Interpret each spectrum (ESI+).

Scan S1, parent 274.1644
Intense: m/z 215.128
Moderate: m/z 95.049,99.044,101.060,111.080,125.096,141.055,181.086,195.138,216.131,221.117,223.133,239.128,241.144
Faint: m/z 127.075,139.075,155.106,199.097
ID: The ion is C13H24NO5+. Estimated probability 0.96. RT = 154 s.
Annotated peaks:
  239.128: C13H19O4+ (H2O + NH3 lost)
  221.117: C13H17O3+ (2 H2O + NH3 lost)
  215.128: C11H19O4+ (C2H5NO lost)
  199.097: C10H15O4+ (C3H9NO lost)
  195.138: C12H19O2+ (CH5NO3 lost)
  181.086: C10H13O3+ (C3H11NO2 lost)
  155.106: C9H15O2+ (C4H9NO3 lost)
  141.055: C7H9O3+ (C6H15NO2 lost)
  139.075: C8H11O2+ (C5H13NO3 lost)
  127.075: C7H11O2+ (C6H13NO3 lost)
  125.096: C8H13O+ (C5H11NO4 lost)
  111.080: C7H11O+ (C6H13NO4 lost)
  101.060: C5H9O2+ (C8H15NO3 lost)
  99.044: C5H7O2+ (C8H17NO3 lost)
  95.049: C6H7O+ (C7H17NO4 lost)

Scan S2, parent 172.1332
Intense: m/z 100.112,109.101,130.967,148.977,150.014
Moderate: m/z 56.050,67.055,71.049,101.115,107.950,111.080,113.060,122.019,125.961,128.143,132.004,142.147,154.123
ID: The ion is C9H18NO2+. Estimated probability 0.99. RT = 154 s.
Annotated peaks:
  154.123: C9H16NO+ (H2O lost)
  113.060: C6H9O2+ (C3H9N lost)
  111.080: C7H11O+ (C2H7NO lost)
  109.101: C8H13+ (CH5NO2 lost)
  71.049: C4H7O+ (C5H11NO lost)
  67.055: C5H7+ (C4H11NO2 lost)

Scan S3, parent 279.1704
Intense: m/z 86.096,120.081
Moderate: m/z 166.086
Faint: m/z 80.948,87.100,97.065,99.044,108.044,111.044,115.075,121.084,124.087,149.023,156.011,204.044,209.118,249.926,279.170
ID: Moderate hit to H-Leu-Phe-OH, CC(C)CC(N)C(=O)NC(Cc1ccccc1)C(=O)O; C15H22N2O3 as [M+H]+. The formula is firmer than the structure. RT = 157 s.
Annotated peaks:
  279.170: precursor
  166.086: C9H12NO2+ (C6H11NO lost)
  149.023: C8H5O3+ (C7H18N2 lost)
  120.081: C8H10N+ (C7H13NO3 lost)
  97.065: C6H9O+ (C9H14N2O2 lost)
  86.096: C5H12N+ (C10H11NO3 lost)

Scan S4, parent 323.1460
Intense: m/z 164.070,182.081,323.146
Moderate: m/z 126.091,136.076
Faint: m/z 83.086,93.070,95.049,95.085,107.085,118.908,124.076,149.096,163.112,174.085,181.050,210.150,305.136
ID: Formula only (level 4): C13H18N6O4, [M+H]+. RT = 161 s.
Annotated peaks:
  323.146: precursor
  305.136: C13H17N6O3+ (H2O lost)
  182.081: C9H12NO3+ (C4H7N5O lost)
  164.070: C9H10NO2+ (C4H9N5O2 lost)
  136.076: C8H10NO+ (C5H9N5O3 lost)
  126.091: C7H12NO+ (C6H7N5O3 lost)
  124.076: C7H10NO+ (C6H9N5O3 lost)

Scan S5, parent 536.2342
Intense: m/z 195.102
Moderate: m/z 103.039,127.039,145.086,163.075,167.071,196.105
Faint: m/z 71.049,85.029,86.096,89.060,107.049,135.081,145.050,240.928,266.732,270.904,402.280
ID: Likely formula C23H34O13 ([M+NH4]+, ion C23H38NO13+). Estimated probability 0.97. RT = 162 s.
Annotated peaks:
  195.102: C11H15O3+
  167.071: C9H11O3+
  163.075: C10H11O2+
  145.086: C7H13O3+
  145.050: C6H9O4+
  127.039: C6H7O3+
  107.049: C7H7O+
  103.039: C4H7O3+
  89.060: C4H9O2+

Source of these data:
Species: Homo sapiens
Acquired on: Q Exactive
Study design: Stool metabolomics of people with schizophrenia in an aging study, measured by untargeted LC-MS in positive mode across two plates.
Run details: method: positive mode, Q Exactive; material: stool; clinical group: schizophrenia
Data set: Schizophrenia and aging study
